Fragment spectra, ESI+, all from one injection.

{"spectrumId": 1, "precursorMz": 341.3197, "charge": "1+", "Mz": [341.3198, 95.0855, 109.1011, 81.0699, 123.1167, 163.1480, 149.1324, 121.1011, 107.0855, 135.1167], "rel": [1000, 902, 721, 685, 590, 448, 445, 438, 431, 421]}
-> Ion formula C25H41+; adduct and structure open. Confidence 1.00. RT = 9.2 min.
Fragment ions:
  81.0699 C6H9+
  95.0855 C7H11+
  107.0855 C8H11+
  109.1011 C8H13+
  123.1167 C9H15+
  135.1167 C10H15+
  149.1324 C11H17+
  163.1480 C12H19+
  341.3198 precursor

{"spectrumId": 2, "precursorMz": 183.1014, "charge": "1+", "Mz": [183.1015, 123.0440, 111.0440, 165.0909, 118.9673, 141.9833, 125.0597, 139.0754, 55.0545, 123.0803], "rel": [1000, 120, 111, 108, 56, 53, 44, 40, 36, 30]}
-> Ion formula C10H15O3+; adduct and structure open. Confidence 1.00. RT = 9.2 min.
Fragment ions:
  55.0545 C4H7+
  111.0440 C6H7O2+ (loss of C4H8O)
  123.0440 C7H7O2+ (loss of C3H8O)
  123.0803 C8H11O+ (loss of C2H4O2)
  125.0597 C7H9O2+ (loss of C3H6O)
  139.0754 C8H11O2+ (loss of C2H4O)
  165.0909 C10H13O2+ (loss of H2O)
  183.1015 precursor

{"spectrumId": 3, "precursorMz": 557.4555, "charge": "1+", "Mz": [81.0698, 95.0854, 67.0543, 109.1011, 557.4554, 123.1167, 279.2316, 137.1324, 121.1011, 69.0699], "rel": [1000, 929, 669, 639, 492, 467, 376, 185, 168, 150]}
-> Ion formula C36H61O4+; adduct and structure open. Likely class: Fatty Acyls. Confidence 1.00. RT = 9.3 min.
Fragment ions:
  67.0543 C5H7+
  69.0699 C5H9+
  81.0698 C6H9+
  95.0854 C7H11+
  109.1011 C8H13+
  123.1167 C9H15+
  137.1324 C10H17+
  279.2316 C18H31O2+
  557.4554 precursor

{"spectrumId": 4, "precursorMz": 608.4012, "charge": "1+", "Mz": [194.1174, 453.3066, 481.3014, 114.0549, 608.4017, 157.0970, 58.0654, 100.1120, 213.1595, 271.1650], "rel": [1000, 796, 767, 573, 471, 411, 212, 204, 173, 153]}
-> Ion C31H54N5O7+, likely [M+H]+ of C31H53N5O7; structure open. Likely class: Peptidomimetics. Confidence 1.00. RT = 9.3 min.
Fragment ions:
  58.0654 C3H8N+
  100.1120 C6H14N+
  114.0549 C5H8NO2+
  157.0970 C7H13N2O2+
  194.1174 C11H16NO2+
  213.1595 C11H21N2O2+
  271.1650 C13H23N2O4+
  453.3066 C23H41N4O5+
  481.3014 C24H41N4O6+
  608.4017 precursor
Possible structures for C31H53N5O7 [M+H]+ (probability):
  CCC(C)C1NC(=O)C2CCCN2C(=O)C(C(C)CC)OC(=O)CCNC(=O)C(C)N(C)C(=O)C(C(C)CC)N(C)C1=O 0.07
  CCC(C)C1N=C(O)C2CCCN2C(=O)C(CC(C)C)OC(=O)CCN=C(O)C(C)N(C)C(=O)C(C(C)CC)N(C)C1=O 0.06
  not listed 0.87

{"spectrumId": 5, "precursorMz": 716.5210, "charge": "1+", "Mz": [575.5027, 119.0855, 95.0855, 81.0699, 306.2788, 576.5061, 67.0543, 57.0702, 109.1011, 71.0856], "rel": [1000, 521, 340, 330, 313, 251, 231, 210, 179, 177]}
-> PE 34:2, C39H74NO8P, [M+H]+; phosphatidylethanolamine by its class-specific fragments. RT = 9.3 min.
Fragment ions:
  57.0702 C4H9+
  67.0543 C5H7+
  71.0856 C5H11+
  81.0699 C6H9+
  95.0855 C7H11+
  109.1011 C8H13+
  119.0855 C9H11+
  306.2788 C20H36NO+
  575.5027 C37H67O4+

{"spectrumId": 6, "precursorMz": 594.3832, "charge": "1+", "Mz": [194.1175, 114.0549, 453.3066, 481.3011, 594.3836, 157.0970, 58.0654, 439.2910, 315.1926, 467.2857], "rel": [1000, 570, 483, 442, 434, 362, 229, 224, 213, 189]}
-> Ion C30H52N5O7+, likely [M+H]+ of C30H51N5O7; structure open. Likely class: Peptidomimetics. Confidence 0.97. RT = 9.3 min.
Fragment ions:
  58.0654 C3H8N+
  114.0549 C5H8NO2+
  157.0970 C7H13N2O2+
  194.1175 C11H16NO2+
  315.1926 C18H25N3O2+•
  439.2910 C22H39N4O5+
  453.3066 C23H41N4O5+
  467.2857 C23H39N4O6+
  481.3011 C24H41N4O6+
  594.3836 precursor
Possible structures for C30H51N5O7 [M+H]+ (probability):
  Destruxin B, CCC(C)C1N=C(O)C2CCCN2C(=O)C(CC(C)C)OC(=O)CCN=C(O)C(C)N(C)C(=O)C(C(C)C)N(C)C1=O 0.10
  Bursaphelocide-B, CCC(C)C1N=C(O)C2CCCN2C(=O)C(C(C)CC)OC(=O)CCN=C(O)C(C)N(C)C(=O)C(C(C)C)N(C)C1=O 0.05
  not listed 0.85

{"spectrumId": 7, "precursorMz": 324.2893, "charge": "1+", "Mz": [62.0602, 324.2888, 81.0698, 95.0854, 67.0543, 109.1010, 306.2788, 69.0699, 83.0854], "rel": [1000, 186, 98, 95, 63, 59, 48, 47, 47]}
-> Ion formula C20H38NO2+; adduct and structure open. Likely class: Organonitrogen compounds. Confidence 1.00. RT = 9.3 min.
Fragment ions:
  62.0602 C2H8NO+
  67.0543 C5H7+
  69.0699 C5H9+
  81.0698 C6H9+
  83.0854 C6H11+
  95.0854 C7H11+
  109.1010 C8H13+
  306.2788 C20H36NO+ (loss of H2O)
  324.2888 precursor

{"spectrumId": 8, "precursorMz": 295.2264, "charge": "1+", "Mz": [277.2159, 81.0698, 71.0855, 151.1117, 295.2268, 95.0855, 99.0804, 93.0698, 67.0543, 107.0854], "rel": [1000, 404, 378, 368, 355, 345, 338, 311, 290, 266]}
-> Ion formula C18H31O3+; adduct and structure open. Confidence 1.00. RT = 9.3 min.
Fragment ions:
  67.0543 C5H7+
  71.0855 C5H11+
  81.0698 C6H9+
  93.0698 C7H9+
  95.0855 C7H11+
  99.0804 C6H11O+
  107.0854 C8H11+
  151.1117 C10H15O+
  277.2159 C18H29O2+ (loss of H2O)
  295.2268 precursor

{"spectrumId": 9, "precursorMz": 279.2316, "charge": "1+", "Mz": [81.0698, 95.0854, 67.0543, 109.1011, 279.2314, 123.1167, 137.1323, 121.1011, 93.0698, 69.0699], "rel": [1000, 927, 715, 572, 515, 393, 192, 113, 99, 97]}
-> Ion formula C18H31O2+; adduct and structure open. Likely class: Fatty Acyls. Confidence 1.00. RT = 9.3 min.
Fragment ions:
  67.0543 C5H7+
  69.0699 C5H9+
  81.0698 C6H9+
  93.0698 C7H9+
  95.0854 C7H11+
  109.1011 C8H13+
  123.1167 C9H15+
  137.1323 C10H17+
  279.2314 precursor

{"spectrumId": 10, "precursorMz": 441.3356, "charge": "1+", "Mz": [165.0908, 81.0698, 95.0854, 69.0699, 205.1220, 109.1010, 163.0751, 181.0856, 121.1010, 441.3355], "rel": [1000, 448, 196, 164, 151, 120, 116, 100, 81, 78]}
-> Ion C29H45O3+, likely [M+H]+ of C29H44O3; structure open. Likely class: Prenol lipids. Confidence 0.81. RT = 9.4 min.
Fragment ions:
  69.0699 C5H9+
  81.0698 C6H9+
  95.0854 C7H11+
  109.1010 C8H13+
  163.0751 C10H11O2+
  165.0908 C10H13O2+
  181.0856 C10H13O3+
  205.1220 C13H17O2+
  441.3355 precursor
Possible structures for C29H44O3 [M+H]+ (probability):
  Vatiquinone, CC(C)=CCCC(C)=CCCC(C)=CCCC(C)(O)CCC1=C(C)C(=O)C(C)=C(C)C1=O 0.41
  13'-hydroxy-alpha-tocotrienol, CC(=CCCC(C)=CCCC(C)=CCCC1(C)CCc2c(C)c(O)c(C)c(C)c2O1)CO 0.13
  CC(C)=CCCC(C)=CCCC(C)=CCCC1(C)CCc2c(CO)c(O)c(C)c(C)c2O1 0.06
  not listed 0.40

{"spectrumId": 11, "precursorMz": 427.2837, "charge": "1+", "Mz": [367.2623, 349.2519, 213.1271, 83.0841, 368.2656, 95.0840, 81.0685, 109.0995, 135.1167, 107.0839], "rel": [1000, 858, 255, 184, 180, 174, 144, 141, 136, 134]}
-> Ion formula C27H39O4+; adduct and structure open. Confidence 0.99. RT = 9.4 min.
Fragment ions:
  135.1167 C10H15+
  213.1271 C15H17O+
  349.2519 C25H33O+ (loss of C2H6O3)
  367.2623 C25H35O2+ (loss of C2H4O2)

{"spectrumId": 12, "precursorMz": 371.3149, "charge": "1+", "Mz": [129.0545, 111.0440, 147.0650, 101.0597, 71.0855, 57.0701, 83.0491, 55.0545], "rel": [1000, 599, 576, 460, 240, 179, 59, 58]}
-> Neutral formula C22H42O4 ([M+H]+); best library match Di(2-ethylhexyl) adipate, SMILES C(C)CCC(CC)COC(=O)CCCCC(=O)OCC(CC)CCCC. Class: Lipids and lipid-like molecules > Fatty Acyls. RT = 9.4 min.
Fragment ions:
  55.0545 C4H7+
  57.0701 C4H9+ (piece *CCCC)
  71.0855 C5H11+
  83.0491 C5H7O+
  101.0597 C5H9O2+
  111.0440 C6H7O2+
  129.0545 C6H9O3+
  147.0650 C6H11O4+

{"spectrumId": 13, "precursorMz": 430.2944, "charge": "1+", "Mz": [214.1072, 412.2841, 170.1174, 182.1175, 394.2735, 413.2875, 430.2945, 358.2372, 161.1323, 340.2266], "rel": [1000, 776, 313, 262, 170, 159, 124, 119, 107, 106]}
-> [M+H]+ of C26H39NO4; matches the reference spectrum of CCC(C)c1c(O)c(C(=O)C2C3C(C)CC(C)CC3C=CC2C2(C)OC2C)c(O)n1C. RT = 9.4 min.
Fragment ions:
  161.1323 C12H17+
  170.1174 C9H16NO2+ (piece *c1c(O)c(C(C)CC)n(C)c1O)
  182.1175 C10H16NO2+
  214.1072 C10H16NO4+
  340.2266 C22H30NO2+ (loss of C4H10O2)
  358.2372 C22H32NO3+ (piece *C1C=CC2CC(C)CC(C)C2C1C(=O)c1c(O)c(C(C)CC)n(C)c1O)
  394.2735 C26H36NO2+ (loss of 2 H2O)
  412.2841 C26H38NO3+ (loss of H2O)
  430.2945 precursor

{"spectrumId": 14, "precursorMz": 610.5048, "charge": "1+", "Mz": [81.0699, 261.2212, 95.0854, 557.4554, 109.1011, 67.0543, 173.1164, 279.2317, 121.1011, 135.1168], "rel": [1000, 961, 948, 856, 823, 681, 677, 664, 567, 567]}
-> Ion formula C36H68NO6+; adduct and structure open. Confidence 0.98. RT = 9.4 min.
Fragment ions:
  67.0543 C5H7+
  81.0699 C6H9+
  95.0854 C7H11+
  109.1011 C8H13+
  135.1168 C10H15+
  173.1164 C9H17O3+
  261.2212 C18H29O+
  279.2317 C18H31O2+
  557.4554 C36H61O4+ (loss of 2 H2O + NH3)

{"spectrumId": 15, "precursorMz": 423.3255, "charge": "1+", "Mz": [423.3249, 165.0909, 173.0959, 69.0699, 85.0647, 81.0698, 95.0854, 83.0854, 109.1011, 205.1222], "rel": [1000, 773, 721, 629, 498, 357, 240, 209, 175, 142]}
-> Ion formula probably C29H43O2+. Likely class: Prenol lipids. Confidence 0.81. RT = 9.4 min.
Fragment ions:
  69.0699 C5H9+
  81.0698 C6H9+
  83.0854 C6H11+
  85.0647 C5H9O+
  95.0854 C7H11+
  109.1011 C8H13+
  165.0909 C10H13O2+
  173.0959 C12H13O+
  205.1222 C13H17O2+
  423.3249 precursor
Possible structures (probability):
  CC(C)=CCCC(C)=CC=CC(C)=CCCC1(C)CCc2c(C)c(O)c(C)c(C)c2O1 as [M+H]+ 0.14
  Vatiquinone, CC(C)=CCCC(C)=CCCC(C)=CCCC(C)(O)CCC1=C(C)C(=O)C(C)=C(C)C1=O as [M+H-H2O]+ 0.07
  not listed 0.79

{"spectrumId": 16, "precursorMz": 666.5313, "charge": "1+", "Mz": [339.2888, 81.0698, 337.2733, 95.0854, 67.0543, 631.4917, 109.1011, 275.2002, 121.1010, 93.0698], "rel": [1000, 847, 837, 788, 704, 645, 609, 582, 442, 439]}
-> Ion formula probably C39H72NO7+. This ion alone may not settle the call. Confidence 0.58. RT = 9.4 min.
Fragment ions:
  67.0543 C5H7+
  81.0698 C6H9+
  93.0698 C7H9+
  95.0854 C7H11+
  109.1011 C8H13+
  275.2002 C18H27O2+
  337.2733 C21H37O3+
  339.2888 C21H39O3+
  631.4917 C39H67O6+ (loss of H2O + NH3)

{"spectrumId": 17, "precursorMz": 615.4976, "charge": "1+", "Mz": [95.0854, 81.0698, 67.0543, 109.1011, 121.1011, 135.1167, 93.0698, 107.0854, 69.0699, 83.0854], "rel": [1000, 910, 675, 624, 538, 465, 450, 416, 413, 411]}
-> Ion formula C39H67O5+; adduct and structure open. Likely class: Glycerolipids. Confidence 0.99. RT = 9.4 min.
Fragment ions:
  67.0543 C5H7+
  69.0699 C5H9+
  81.0698 C6H9+
  83.0854 C6H11+
  93.0698 C7H9+
  95.0854 C7H11+
  107.0854 C8H11+
  109.1011 C8H13+
  135.1167 C10H15+

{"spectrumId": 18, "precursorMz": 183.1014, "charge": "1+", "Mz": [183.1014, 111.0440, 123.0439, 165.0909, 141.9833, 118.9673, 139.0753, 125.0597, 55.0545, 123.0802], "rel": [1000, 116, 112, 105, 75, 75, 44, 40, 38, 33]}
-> Ion formula C10H15O3+; adduct and structure open. Confidence 1.00. RT = 9.4 min.
Fragment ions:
  55.0545 C4H7+
  111.0440 C6H7O2+ (loss of C4H8O)
  123.0439 C7H7O2+ (loss of C3H8O)
  123.0802 C8H11O+ (loss of C2H4O2)
  125.0597 C7H9O2+ (loss of C3H6O)
  139.0753 C8H11O2+ (loss of C2H4O)
  165.0909 C10H13O2+ (loss of H2O)
  183.1014 precursor

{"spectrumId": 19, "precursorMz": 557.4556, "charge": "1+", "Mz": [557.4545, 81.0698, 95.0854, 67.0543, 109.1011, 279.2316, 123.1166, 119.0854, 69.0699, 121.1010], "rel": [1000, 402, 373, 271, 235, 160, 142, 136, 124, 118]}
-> Ion formula C36H61O4+; adduct and structure open. Likely class: Fatty Acyls. Confidence 1.00. RT = 9.4 min.
Fragment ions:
  67.0543 C5H7+
  69.0699 C5H9+
  81.0698 C6H9+
  95.0854 C7H11+
  109.1011 C8H13+
  119.0854 C9H11+
  123.1166 C9H15+
  279.2316 C18H31O2+
  557.4545 precursor

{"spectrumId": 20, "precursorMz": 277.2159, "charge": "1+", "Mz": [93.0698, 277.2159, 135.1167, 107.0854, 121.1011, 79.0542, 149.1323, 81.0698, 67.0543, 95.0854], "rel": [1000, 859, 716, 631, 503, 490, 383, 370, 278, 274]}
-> Ion formula C18H29O2+; adduct and structure open. Confidence 1.00. RT = 9.4 min.
Fragment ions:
  67.0543 C5H7+
  79.0542 C6H7+
  81.0698 C6H9+
  93.0698 C7H9+
  95.0854 C7H11+
  107.0854 C8H11+
  135.1167 C10H15+
  149.1323 C11H17+
  277.2159 precursor

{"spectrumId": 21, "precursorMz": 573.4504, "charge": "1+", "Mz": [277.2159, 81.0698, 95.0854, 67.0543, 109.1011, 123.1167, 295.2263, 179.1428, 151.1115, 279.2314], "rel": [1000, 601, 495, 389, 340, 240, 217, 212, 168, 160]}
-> Ion formula probably C36H61O5+. Confidence 0.55. RT = 9.4 min.
Fragment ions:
  67.0543 C5H7+
  81.0698 C6H9+
  95.0854 C7H11+
  109.1011 C8H13+
  123.1167 C9H15+
  151.1115 C10H15O+
  179.1428 C12H19O+
  277.2159 C18H29O2+
  279.2314 C18H31O2+
  295.2263 C18H31O3+

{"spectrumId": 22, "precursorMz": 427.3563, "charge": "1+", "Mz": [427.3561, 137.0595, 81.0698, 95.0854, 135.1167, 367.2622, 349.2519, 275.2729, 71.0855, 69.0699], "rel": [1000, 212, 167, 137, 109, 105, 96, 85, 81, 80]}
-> Ion formula C29H47O2+; adduct and structure open. Likely class: Steroids and steroid derivatives. Confidence 1.00. RT = 9.5 min.
Fragment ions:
  69.0699 C5H9+
  71.0855 C5H11+
  81.0698 C6H9+
  95.0854 C7H11+
  135.1167 C10H15+
  137.0595 C8H9O2+
  275.2729 C20H35+
  427.3561 precursor

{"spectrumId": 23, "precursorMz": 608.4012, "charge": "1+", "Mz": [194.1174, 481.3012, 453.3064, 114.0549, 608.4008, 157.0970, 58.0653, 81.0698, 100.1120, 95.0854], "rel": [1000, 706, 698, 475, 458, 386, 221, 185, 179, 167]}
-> Ion C31H54N5O7+, likely [M+H]+ of C31H53N5O7; structure open. Likely class: Peptidomimetics. Confidence 0.98. RT = 9.5 min.
Fragment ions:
  58.0653 C3H8N+
  81.0698 C6H9+
  95.0854 C7H11+
  100.1120 C6H14N+
  114.0549 C5H8NO2+
  157.0970 C7H13N2O2+
  194.1174 C11H16NO2+
  453.3064 C23H41N4O5+
  481.3012 C24H41N4O6+
  608.4008 precursor
Possible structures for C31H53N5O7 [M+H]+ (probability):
  CCC(C)C1NC(=O)C2CCCN2C(=O)C(C(C)CC)OC(=O)CCNC(=O)C(C)N(C)C(=O)C(C(C)CC)N(C)C1=O 0.07
  CCC(C)C1N=C(O)C2CCCN2C(=O)C(CC(C)C)OC(=O)CCN=C(O)C(C)N(C)C(=O)C(C(C)CC)N(C)C1=O 0.06
  not listed 0.87

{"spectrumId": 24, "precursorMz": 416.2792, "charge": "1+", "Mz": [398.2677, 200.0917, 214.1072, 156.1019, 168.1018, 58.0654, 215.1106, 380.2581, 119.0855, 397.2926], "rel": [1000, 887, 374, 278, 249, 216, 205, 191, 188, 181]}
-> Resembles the [M+H]+ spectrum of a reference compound (CCC(C)c1c(O)c(C(=O)C2C3C(C)CC(C)CC3C=CC2C2(C)OC2C)c(O)n1C, m/z 430.2952); the precursor differs by -CH2. Ion C25H38NO4+, neutral C25H37NO4. The formula is firmer than the structure. RT = 9.5 min.
Fragment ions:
  119.0855 C9H11+
  156.1019 C8H14NO2+
  168.1018 C9H14NO2+
  200.0917 C9H14NO4+
  214.1072 C10H16NO4+
  380.2581 C25H34NO2+ (loss of 2 H2O)
  398.2677 C25H36NO3+ (loss of H2O)

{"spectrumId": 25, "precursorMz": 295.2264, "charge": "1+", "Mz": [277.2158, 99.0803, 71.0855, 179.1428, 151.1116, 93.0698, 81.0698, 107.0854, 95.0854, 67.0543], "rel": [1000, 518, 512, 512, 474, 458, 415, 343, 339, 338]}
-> Ion formula C18H31O3+; adduct and structure open. Confidence 1.00. RT = 9.5 min.
Fragment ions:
  67.0543 C5H7+
  71.0855 C5H11+
  81.0698 C6H9+
  93.0698 C7H9+
  95.0854 C7H11+
  99.0803 C6H11O+
  107.0854 C8H11+
  151.1116 C10H15O+
  179.1428 C12H19O+
  277.2158 C18H29O2+ (loss of H2O)

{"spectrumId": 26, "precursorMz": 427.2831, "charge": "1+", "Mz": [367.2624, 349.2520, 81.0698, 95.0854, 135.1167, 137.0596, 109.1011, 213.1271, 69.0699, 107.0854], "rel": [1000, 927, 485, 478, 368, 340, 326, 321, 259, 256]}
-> Ion formula C27H39O4+; adduct and structure open. Confidence 0.99. RT = 9.5 min.
Fragment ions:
  69.0699 C5H9+
  81.0698 C6H9+
  95.0854 C7H11+
  107.0854 C8H11+
  109.1011 C8H13+
  135.1167 C10H15+
  137.0596 C8H9O2+
  213.1271 C15H17O+
  349.2520 C25H33O+ (loss of C2H6O3)
  367.2624 C25H35O2+ (loss of C2H4O2)

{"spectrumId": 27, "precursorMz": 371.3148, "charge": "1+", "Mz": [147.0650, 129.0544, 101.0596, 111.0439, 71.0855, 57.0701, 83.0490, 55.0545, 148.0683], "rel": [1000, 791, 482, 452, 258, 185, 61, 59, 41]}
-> Di(2-ethylhexyl) adipate, C22H42O4, [M+H]+, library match (level 2). SMILES CCCCC(CC)COC(=O)CCCCC(=O)OCC(CC)CCCC. Class: Lipids and lipid-like molecules / Fatty Acyls. RT = 9.5 min.
Fragment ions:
  55.0545 C4H7+
  57.0701 C4H9+ (piece *CCCC)
  71.0855 C5H11+
  101.0596 C5H9O2+
  111.0439 C6H7O2+
  129.0544 C6H9O3+
  147.0650 C6H11O4+

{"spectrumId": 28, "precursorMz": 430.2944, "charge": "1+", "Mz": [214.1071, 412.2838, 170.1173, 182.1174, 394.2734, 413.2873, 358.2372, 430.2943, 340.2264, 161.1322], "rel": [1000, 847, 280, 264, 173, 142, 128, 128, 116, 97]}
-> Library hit: CCC(C)c1c(O)c(C(=O)C2C3C(C)CC(C)CC3C=CC2C2(C)OC2C)c(O)n1C; C26H39NO4; [M+H]+. RT = 9.6 min.
Fragment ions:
  161.1322 C12H17+
  170.1173 C9H16NO2+ (piece *c1c(O)c(C(C)CC)n(C)c1O)
  182.1174 C10H16NO2+
  214.1071 C10H16NO4+
  340.2264 C22H30NO2+ (loss of C4H10O2)
  358.2372 C22H32NO3+ (piece *C1C=CC2CC(C)CC(C)C2C1C(=O)c1c(O)c(C(C)CC)n(C)c1O)
  394.2734 C26H36NO2+ (loss of 2 H2O)
  412.2838 C26H38NO3+ (loss of H2O)
  430.2943 precursor

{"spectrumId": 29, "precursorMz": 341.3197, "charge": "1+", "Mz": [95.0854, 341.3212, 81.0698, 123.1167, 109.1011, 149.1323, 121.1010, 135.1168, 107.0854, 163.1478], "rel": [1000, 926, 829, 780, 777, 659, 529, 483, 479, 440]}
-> Ion formula C25H41+; adduct and structure open. Confidence 1.00. RT = 9.6 min.
Fragment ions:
  81.0698 C6H9+
  95.0854 C7H11+
  107.0854 C8H11+
  109.1011 C8H13+
  123.1167 C9H15+
  135.1168 C10H15+
  149.1323 C11H17+
  163.1478 C12H19+
  341.3212 precursor

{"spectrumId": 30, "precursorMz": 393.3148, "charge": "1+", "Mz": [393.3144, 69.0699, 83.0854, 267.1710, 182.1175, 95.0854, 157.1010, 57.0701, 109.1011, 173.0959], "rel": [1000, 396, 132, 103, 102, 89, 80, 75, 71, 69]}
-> Ion formula C28H41O+; adduct and structure open. Likely class: Steroids and steroid derivatives. Confidence 0.96. RT = 9.6 min.
Fragment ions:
  57.0701 C4H9+
  69.0699 C5H9+
  83.0854 C6H11+
  95.0854 C7H11+
  109.1011 C8H13+
  157.1010 C12H13+
  173.0959 C12H13O+
  393.3144 precursor

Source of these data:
Species: Alternaria
Acquired on: Q Exactive
Material: fungal culture extract
Extract: ethyl acetate
Method: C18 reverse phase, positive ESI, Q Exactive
Time: 3 weeks
Data set: Chemical and Genetic Fungal Diversity
